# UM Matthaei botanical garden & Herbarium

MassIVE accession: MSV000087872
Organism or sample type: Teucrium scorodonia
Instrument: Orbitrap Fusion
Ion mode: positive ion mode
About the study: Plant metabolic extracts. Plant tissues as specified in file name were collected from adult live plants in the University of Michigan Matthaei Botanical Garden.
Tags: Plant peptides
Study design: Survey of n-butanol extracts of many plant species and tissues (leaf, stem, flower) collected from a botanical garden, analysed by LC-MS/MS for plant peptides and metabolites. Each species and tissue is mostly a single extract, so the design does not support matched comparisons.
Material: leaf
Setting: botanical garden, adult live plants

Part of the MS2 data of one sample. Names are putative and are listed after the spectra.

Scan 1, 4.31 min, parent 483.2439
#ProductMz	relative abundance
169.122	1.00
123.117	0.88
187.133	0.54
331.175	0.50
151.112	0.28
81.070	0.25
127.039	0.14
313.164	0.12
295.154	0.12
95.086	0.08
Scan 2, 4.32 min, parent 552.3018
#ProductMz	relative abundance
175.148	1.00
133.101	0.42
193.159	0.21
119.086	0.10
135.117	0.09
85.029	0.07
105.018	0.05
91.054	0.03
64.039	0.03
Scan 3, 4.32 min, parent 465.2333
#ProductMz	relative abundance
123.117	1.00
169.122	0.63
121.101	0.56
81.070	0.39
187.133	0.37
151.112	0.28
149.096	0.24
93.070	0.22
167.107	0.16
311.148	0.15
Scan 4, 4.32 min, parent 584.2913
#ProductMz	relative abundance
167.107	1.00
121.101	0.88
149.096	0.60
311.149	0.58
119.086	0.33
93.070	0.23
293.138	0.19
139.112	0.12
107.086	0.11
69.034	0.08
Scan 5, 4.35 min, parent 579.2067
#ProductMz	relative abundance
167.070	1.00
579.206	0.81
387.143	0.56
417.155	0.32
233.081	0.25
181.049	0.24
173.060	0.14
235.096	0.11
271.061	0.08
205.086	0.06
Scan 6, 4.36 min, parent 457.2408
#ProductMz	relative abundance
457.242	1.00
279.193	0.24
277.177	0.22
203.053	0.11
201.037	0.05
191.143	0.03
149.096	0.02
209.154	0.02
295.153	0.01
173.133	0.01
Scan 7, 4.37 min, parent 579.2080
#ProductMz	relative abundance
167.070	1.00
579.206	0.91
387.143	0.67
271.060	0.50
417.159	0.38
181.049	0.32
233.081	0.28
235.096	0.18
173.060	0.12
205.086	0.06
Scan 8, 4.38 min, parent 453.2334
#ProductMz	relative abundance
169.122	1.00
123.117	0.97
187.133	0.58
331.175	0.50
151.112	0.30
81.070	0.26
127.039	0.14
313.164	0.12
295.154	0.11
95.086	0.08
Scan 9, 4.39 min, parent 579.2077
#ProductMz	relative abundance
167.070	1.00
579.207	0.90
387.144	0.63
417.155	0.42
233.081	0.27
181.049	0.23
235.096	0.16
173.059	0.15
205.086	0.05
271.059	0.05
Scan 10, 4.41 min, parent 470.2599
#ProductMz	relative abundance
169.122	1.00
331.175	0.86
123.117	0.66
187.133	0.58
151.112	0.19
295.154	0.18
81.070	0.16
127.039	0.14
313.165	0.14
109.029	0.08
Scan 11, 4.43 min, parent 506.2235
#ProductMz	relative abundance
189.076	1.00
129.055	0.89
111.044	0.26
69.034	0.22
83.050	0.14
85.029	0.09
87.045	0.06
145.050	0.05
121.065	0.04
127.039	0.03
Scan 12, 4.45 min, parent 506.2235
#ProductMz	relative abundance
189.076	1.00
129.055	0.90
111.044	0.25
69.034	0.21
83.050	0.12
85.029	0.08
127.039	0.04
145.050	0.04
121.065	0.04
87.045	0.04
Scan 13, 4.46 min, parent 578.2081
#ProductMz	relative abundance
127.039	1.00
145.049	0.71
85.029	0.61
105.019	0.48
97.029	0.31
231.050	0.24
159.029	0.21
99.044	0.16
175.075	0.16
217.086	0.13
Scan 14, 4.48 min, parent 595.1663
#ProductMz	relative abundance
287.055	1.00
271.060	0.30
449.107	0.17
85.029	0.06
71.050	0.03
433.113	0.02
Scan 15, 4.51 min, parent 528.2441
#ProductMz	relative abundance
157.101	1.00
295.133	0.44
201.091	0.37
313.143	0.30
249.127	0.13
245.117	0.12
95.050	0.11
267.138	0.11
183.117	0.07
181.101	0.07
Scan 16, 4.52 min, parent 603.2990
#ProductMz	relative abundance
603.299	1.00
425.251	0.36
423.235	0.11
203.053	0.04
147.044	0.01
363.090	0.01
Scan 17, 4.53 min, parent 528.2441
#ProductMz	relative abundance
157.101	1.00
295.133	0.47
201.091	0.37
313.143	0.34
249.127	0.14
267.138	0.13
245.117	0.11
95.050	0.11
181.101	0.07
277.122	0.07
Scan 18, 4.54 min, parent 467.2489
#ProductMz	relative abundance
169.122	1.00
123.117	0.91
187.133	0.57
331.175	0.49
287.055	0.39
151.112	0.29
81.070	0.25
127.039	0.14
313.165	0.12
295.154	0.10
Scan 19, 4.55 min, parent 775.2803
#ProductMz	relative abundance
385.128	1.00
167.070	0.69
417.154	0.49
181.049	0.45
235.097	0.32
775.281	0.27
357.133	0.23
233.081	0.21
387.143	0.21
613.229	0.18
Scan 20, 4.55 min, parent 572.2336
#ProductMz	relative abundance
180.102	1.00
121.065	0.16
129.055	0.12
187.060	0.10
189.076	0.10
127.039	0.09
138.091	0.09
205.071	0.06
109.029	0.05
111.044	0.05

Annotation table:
1 (483.2439): Likely formula C21H38O12 ([M+H]+, ion C21H39O12+). (p = 0.97).
Peak assignments: 331.175 = C16H27O7+ | 187.133 = C10H19O3+ | 169.122 = C10H17O2+ | 151.112 = C10H15O+ | 123.117 = C9H15+ | 95.086 = C7H11+ | 81.070 = C6H9+
2 (552.3018): Likely formula C25H42O12 ([M+NH4]+, ion C25H46NO12+). Class: Prenol lipids.
Peak assignments: 193.159 = C13H21O+ | 175.148 = C13H19+ | 135.117 = C10H15+ | 133.101 = C10H13+ | 119.086 = C9H11+ | 105.018 = C3H5O4+ | 85.029 = C4H5O2+
Possible structures for C25H42O12 [M+NH4]+ (probability): CC1=C(C=CC(C)OC2OC(CO)C(O)C(O)C2O)C(C)(C)CC(OC2OC(CO)C(O)C(O)C2O)C1 0.23 | 3-hydroxy-beta-ionol 3-[glucosyl-(1->6)-glucoside], CC1=C(C=CC(C)O)C(C)(C)CC(OC2OC(COC3OC(CO)C(O)C(O)C3O)C(O)C(O)C2O)C1 0.06 | not listed 0.71
3 (465.2333): Level 3: related to the [M+H]+ ion of a known compound, CC1=CCCC(C)CCOC2OC(COC3OCC(O)C(O)C3OC1=O)C(O)C(O)C2O, with +H2 (+2.0157 Da). Ion C21H37O11+, neutral C21H36O11. The scaffold is a hypothesis.
Peak assignments: 187.133 = C10H19O3+ | 169.122 = C10H17O2+ | 151.112 = C10H15O+ | 149.096 = C10H13O+ | 123.117 = C9H15+ | 121.101 = C9H13+ | 93.070 = C7H9+ | 81.070 = C6H9+
4 (584.2913): Likely formula C25H42O14 ([M+NH4]+, ion C25H46NO14+).
Peak assignments: 311.149 = C16H23O6+ | 293.138 = C16H21O5+ | 167.107 = C10H15O2+ | 149.096 = C10H13O+ | 139.112 = C9H15O+ | 121.101 = C9H13+ | 119.086 = C9H11+ | 107.086 = C8H11+ | 93.070 = C7H9+ | 69.034 = C4H5O+
5 (579.2067): The ion is C28H35O13+.
Peak assignments: 579.206 = C28H35O13+ precursor | 417.155 = C22H25O8+ | 387.143 = C21H23O7+ | 271.061 = C15H11O5+ | 235.096 = C13H15O4+ | 233.081 = C13H13O4+ | 205.086 = C12H13O3+ | 181.049 = C9H9O4+ | 173.060 = C11H9O2+ | 167.070 = C9H11O3+
Possible structures for C28H36O14 [M+H-H2O]+ (probability): COc1cc(C2OCC3(OC4OC(CO)C(O)C(O)C4O)C(c4cc(OC)c(O)c(OC)c4)OCC23)cc(OC)c1O 0.15 | not listed 0.85
6 (457.2408): Likely formula C21H38O9 ([M+Na]+, ion C21H38NaO9+). (p = 0.97).
Peak assignments: 457.242 = C21H38NaO9+ precursor | 295.153 = C14H24NaO5+ | 279.193 = C15H28NaO3+ | 277.177 = C15H26NaO3+ | 209.154 = C13H21O2+ | 203.053 = C6H12NaO6+ | 201.037 = C6H10NaO6+ | 191.143 = C13H19O+ | 173.133 = C13H17+ | 149.096 = C10H13O+
7 (579.2080): The ion is C28H35O13+.
Peak assignments: 579.206 = C28H35O13+ precursor | 387.143 = C21H23O7+ | 271.060 = C15H11O5+ | 235.096 = C13H15O4+ | 233.081 = C13H13O4+ | 205.086 = C12H13O3+ | 181.049 = C9H9O4+ | 173.060 = C11H9O2+ | 167.070 = C9H11O3+
Possible structures for C28H36O14 [M+H-H2O]+ (probability): COc1cc(C2OCC3(OC4OC(CO)C(O)C(O)C4O)C(c4cc(OC)c(O)c(OC)c4)OCC23)cc(OC)c1O 0.15 | not listed 0.85
8 (453.2334): Likely formula C20H36O11 ([M+H]+, ion C20H37O11+). (p = 0.98).
Peak assignments: 331.175 = C16H27O7+ | 187.133 = C10H19O3+ | 169.122 = C10H17O2+ | 151.112 = C10H15O+ | 123.117 = C9H15+ | 95.086 = C7H11+ | 81.070 = C6H9+
9 (579.2077): The ion is C28H35O13+. (p = 1.00).
Peak assignments: 579.207 = C28H35O13+ precursor | 417.155 = C22H25O8+ | 387.144 = C21H23O7+ | 271.059 = C15H11O5+ | 235.096 = C13H15O4+ | 233.081 = C13H13O4+ | 205.086 = C12H13O3+ | 181.049 = C9H9O4+ | 173.059 = C11H9O2+ | 167.070 = C9H11O3+
10 (470.2599): Likely formula C20H36O11 ([M+NH4]+, ion C20H40NO11+). (p = 0.97).
Peak assignments: 187.133 = C10H19O3+ | 169.122 = C10H17O2+ | 151.112 = C10H15O+ | 123.117 = C9H15+ | 109.029 = C6H5O2+ | 81.070 = C6H9+
11 (506.2235): Likely formula C22H32O12 ([M+NH4]+, ion C22H36NO12+). (p = 0.99).
Peak assignments: 189.076 = C8H13O5+ | 145.050 = C6H9O4+ | 129.055 = C6H9O3+ | 111.044 = C6H7O2+ | 87.045 = C4H7O2+ | 85.029 = C4H5O2+ | 83.050 = C5H7O+ | 69.034 = C4H5O+
12 (506.2235): Likely formula C22H32O12 ([M+NH4]+, ion C22H36NO12+). (p = 0.99).
Peak assignments: 189.076 = C8H13O5+ | 145.050 = C6H9O4+ | 129.055 = C6H9O3+ | 111.044 = C6H7O2+ | 85.029 = C4H5O2+ | 83.050 = C5H7O+ | 69.034 = C4H5O+
13 (578.2081): Likely formula C24H32O15 ([M+NH4]+, ion C24H36NO15+). (p = 0.98).
Peak assignments: 231.050 = C9H11O7+ | 217.086 = C13H13O3+ | 175.075 = C11H11O2+ | 159.029 = C6H7O5+ | 145.049 = C6H9O4+ | 105.019 = C3H5O4+ | 99.044 = C5H7O2+ | 97.029 = C5H5O2+ | 85.029 = C4H5O2+
14 (595.1663): The ion is C27H31O15+. Class: Flavonoids. (p = 1.00).
Peak assignments: 449.107 = C21H21O11+ | 287.055 = C15H11O6+ | 271.060 = C15H11O5+ | 85.029 = C4H5O2+
15 (528.2441): Likely formula C25H34O11 ([M+NH4]+, ion C25H38NO11+). (p = 1.00).
Peak assignments: 267.138 = C18H19O2+ | 249.127 = C18H17O+ | 245.117 = C15H17O3+ | 201.091 = C13H13O2+ | 183.117 = C14H15+ | 181.101 = C14H13+ | 157.101 = C12H13+ | 95.050 = C6H7O+
16 (603.2990): Likely formula C27H48O13 ([M+Na]+, ion C27H48NaO13+).
Peak assignments: 603.299 = C27H48NaO13+ precursor | 425.251 = C21H38NaO7+ | 423.235 = C21H36NaO7+ | 203.053 = C6H12NaO6+
Possible structures for C27H48O13 [M+Na]+ (probability): C=CC(C)(CCC=C(C)CCC(OC1OC(CO)C(O)C(O)C1O)C(C)(C)O)OC1OC(CO)C(O)C(O)C1O (in silico) 0.13 | C=CC(C)(CCC=C(C)CCC(O)C(C)(C)OC1OC(CO)C(O)C(O)C1O)OC1OC(CO)C(O)C(O)C1O (in silico) 0.05 | not listed 0.82
17 (528.2441): Likely formula C25H34O11 ([M+NH4]+, ion C25H38NO11+).
Peak assignments: 277.122 = C19H17O2+ | 267.138 = C18H19O2+ | 249.127 = C18H17O+ | 245.117 = C15H17O3+ | 201.091 = C13H13O2+ | 181.101 = C14H13+ | 157.101 = C12H13+ | 95.050 = C6H7O+
18 (467.2489): Likely formula C21H38O11 ([M+H]+, ion C21H39O11+).
Peak assignments: 331.175 = C16H27O7+ | 187.133 = C10H19O3+ | 169.122 = C10H17O2+ | 151.112 = C10H15O+ | 123.117 = C9H15+ | 81.070 = C6H9+
19 (775.2803): The ion is C38H47O17+. Class: Lignan glycosides. (p = 0.97).
Peak assignments: 775.281 = C38H47O17+ precursor | 613.229 = C32H37O12+ | 417.154 = C22H25O8+ | 387.143 = C21H23O7+ | 385.128 = C21H21O7+ | 357.133 = C20H21O6+ | 235.097 = C13H15O4+ | 233.081 = C13H13O4+ | 181.049 = C9H9O4+ | 167.070 = C9H11O3+
20 (572.2336): The ion is C26H38NO13+. Class: Organooxygen compounds. (p = 1.00).
Peak assignments: 205.071 = C8H13O6+ | 189.076 = C8H13O5+ | 187.060 = C8H11O5+ | 180.102 = C10H14NO2+ | 138.091 = C8H12NO+ | 129.055 = C6H9O3+ | 121.065 = C8H9O+ | 111.044 = C6H7O2+ | 109.029 = C6H5O2+
